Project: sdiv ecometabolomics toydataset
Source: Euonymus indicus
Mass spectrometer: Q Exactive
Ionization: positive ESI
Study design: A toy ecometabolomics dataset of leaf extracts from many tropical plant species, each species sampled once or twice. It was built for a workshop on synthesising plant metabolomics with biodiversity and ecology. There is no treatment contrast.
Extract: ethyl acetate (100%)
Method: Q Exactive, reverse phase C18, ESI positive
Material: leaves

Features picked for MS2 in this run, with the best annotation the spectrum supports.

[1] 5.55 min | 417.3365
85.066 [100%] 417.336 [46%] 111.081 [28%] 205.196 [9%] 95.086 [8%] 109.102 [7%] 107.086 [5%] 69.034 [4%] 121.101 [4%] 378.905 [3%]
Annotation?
Ion formula C27H45O3+; adduct and structure open.

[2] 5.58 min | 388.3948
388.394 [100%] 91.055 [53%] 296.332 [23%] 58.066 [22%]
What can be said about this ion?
N-Benzyldimethylstearyl ammonium, CCCCCCCCCCCCCCCCCC[N+](C)(C)Cc1ccccc1 or a close isomer (C27H50N, [M]+).
Structure candidates for C27H50N [M]+, most likely first: N-Benzyldimethylstearyl ammonium, CCCCCCCCCCCCCCCCCC[N+](C)(C)Cc1ccccc1: 0.97; other: 0.03

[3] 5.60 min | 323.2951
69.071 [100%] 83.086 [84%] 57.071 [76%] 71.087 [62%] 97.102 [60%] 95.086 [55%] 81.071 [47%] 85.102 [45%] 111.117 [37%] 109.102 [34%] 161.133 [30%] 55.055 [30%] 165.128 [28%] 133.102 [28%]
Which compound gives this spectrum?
Ion formula C21H39O2+; adduct and structure open.

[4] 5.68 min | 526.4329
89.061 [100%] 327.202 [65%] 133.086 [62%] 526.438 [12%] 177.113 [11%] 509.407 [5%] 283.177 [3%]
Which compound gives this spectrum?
Likely formula C27H56O8 ([M+NH4]+, ion C27H60NO8+).
Structure candidates for C27H56O8 [M+NH4]+, most likely first: CCCCCCCCCCCCCOCCOCCOCCOCCOCCOCCOCCO: 0.19; CCCCCCCCCCCC(C)OCCOCCOCCOCCOCCOCCOCCO (in silico): 0.10; other: 0.71

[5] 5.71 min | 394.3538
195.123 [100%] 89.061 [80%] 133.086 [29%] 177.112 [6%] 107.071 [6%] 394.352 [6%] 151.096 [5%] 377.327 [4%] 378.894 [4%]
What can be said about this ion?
Likely formula C21H44O5 ([M+NH4]+, ion C21H48NO5+). Likely class: Organooxygen compounds.
Structure candidates for C21H44O5 [M+NH4]+, most likely first: 2-[2-[2-(2-tridecoxyethoxy)ethoxy]ethoxy]ethanol, CCCCCCCCCCCCCOCCOCCOCCOCCO: 0.09; 2-[2-[2-(2-tridecan-7-yloxyethoxy)ethoxy]ethoxy]ethanol, CCCCCCC(CCCCCC)OCCOCCOCCOCCO: 0.06; CCCCCCCCCCCC(C)OCCOCCOCCOCCO (in silico): 0.04; other: 0.81

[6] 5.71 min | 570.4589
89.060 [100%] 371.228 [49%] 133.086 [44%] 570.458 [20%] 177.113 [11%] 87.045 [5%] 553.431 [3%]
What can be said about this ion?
Likely formula C29H60O9 ([M+NH4]+, ion C29H64NO9+).
Structure candidates for C29H60O9 [M+NH4]+, most likely first: CCCCCCCCCCCC(C)OCCOCCOCCOCCOCCOCCOCCOCCO: 0.26; CCCCCCCCCCCCCOCCOCCOCCOCCOCCOCCOCCOCCO: 0.14; CCCCCCCCCCC(CC)OCCOCCOCCOCCOCCOCCOCCOCCO (in silico): 0.04; CCCCCCC(CCCCCC)OCCOCCOCCOCCOCCOCCOCCOCCO (in silico): 0.03; other: 0.53

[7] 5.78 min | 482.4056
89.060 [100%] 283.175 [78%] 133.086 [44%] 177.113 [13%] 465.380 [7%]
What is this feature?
Likely formula C25H52O7 ([M+NH4]+, ion C25H56NO7+).
Structure candidates for C25H52O7 [M+NH4]+, most likely first: CCCCCCCCCCCCCOCCOCCOCCOCCOCCOCCO: 0.28; CCCCCCCCCCCC(C)OCCOCCOCCOCCOCCOCCO (in silico): 0.06; other: 0.66

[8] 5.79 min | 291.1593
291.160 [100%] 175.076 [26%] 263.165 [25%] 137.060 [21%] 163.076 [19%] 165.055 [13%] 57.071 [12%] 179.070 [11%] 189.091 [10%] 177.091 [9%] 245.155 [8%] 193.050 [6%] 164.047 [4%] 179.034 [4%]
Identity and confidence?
Ion formula C17H23O4+; adduct and structure open.

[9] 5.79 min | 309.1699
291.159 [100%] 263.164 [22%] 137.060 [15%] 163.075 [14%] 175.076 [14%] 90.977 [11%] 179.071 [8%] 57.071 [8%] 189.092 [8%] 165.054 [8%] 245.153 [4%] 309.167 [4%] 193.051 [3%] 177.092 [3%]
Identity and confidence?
Likely formula C17H24O5 ([M+H]+, ion C17H25O5+).

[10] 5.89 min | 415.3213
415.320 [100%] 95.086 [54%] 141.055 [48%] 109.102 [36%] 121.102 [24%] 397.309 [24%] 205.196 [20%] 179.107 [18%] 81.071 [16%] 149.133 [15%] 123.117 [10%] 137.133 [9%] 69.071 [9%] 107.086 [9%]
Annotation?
Ion formula C27H43O3+; adduct and structure open.

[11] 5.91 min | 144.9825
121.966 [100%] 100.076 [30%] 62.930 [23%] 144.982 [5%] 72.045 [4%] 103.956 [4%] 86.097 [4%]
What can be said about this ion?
Unknown.

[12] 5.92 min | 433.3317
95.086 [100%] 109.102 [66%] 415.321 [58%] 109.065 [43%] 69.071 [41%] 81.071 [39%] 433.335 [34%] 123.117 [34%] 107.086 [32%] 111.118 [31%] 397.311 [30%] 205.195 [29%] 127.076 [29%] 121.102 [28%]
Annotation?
Ion formula C27H45O4+; adduct and structure open.

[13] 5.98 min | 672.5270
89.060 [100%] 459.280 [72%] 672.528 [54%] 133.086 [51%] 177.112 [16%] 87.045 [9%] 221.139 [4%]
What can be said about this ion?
Likely formula C34H70O11 ([M+NH4]+, ion C34H74NO11+).
Structure candidates for C34H70O11 [M+NH4]+, most likely first: CCCCCCCCCCCCCCOCCOCCOCCOCCOCCOCCOCCOCCOCCOCCO: 0.28; CCCCCCCCCCCCC(C)OCCOCCOCCOCCOCCOCCOCCOCCOCCOCCO (in silico): 0.05; other: 0.67

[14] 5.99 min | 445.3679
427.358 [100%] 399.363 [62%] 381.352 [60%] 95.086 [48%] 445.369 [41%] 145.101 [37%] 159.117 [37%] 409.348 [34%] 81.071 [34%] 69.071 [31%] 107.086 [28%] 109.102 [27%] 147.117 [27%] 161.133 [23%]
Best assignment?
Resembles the [M+H]+ spectrum of a known compound (CC(C)CCCC(C)C1CCC2C3CC4OC45CC(O)CCC5(C)C3CCC12C, m/z 403.3571); the precursor differs by +C2H2O. So [M+H]+ of C29H48O3. Treat the relationship as a lead only.

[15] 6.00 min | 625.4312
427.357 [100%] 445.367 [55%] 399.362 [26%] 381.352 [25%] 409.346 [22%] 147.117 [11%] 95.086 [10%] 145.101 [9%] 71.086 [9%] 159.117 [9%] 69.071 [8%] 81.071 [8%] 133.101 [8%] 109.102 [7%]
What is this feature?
Likely formula C35H60O9 ([M+H]+, ion C35H61O9+).

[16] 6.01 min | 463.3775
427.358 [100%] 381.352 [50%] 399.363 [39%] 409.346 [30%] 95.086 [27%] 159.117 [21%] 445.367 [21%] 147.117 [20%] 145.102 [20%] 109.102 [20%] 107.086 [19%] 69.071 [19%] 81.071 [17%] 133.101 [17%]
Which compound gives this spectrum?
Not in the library, but it fragments like cholestan-6-oxo-3,5-diol (LMST01010126) (CC(C)CCCC(C)C1CCC2C3CC(=O)C4(O)CC(O)CCC4(C)C3CCC12C) offset by +44.0262 = +C2H4O. Formula C29H50O4, [M+H]+. The link is tentative.

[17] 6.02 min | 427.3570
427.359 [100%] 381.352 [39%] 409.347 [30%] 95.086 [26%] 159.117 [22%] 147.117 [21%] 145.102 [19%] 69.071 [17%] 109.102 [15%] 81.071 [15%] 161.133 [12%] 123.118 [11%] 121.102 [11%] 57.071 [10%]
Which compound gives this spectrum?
Ion formula C29H47O2+; adduct and structure open.

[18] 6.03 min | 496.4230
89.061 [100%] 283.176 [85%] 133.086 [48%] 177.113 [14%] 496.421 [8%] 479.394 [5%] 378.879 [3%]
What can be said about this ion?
Likely formula C26H54O7 ([M+NH4]+, ion C26H58NO7+).
Structure candidates for C26H54O7 [M+NH4]+, most likely first: 3,6,9,12,15,18-Hexaoxadotriacontan-1-ol, CCCCCCCCCCCCCCOCCOCCOCCOCCOCCOCCO: 0.30; CCCCCCCCCCCCC(C)OCCOCCOCCOCCOCCOCCO (in silico): 0.07; other: 0.63

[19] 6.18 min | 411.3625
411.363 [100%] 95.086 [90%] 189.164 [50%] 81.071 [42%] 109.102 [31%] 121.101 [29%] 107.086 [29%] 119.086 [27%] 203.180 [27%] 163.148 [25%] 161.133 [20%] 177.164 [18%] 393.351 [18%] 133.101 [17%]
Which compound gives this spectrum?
Ion formula C29H47O+; adduct and structure open.

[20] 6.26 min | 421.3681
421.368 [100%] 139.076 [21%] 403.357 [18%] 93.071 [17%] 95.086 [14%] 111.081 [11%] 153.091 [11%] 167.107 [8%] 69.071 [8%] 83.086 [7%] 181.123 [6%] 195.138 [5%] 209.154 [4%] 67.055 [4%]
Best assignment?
Ion formula C27H49O3+; adduct and structure open.
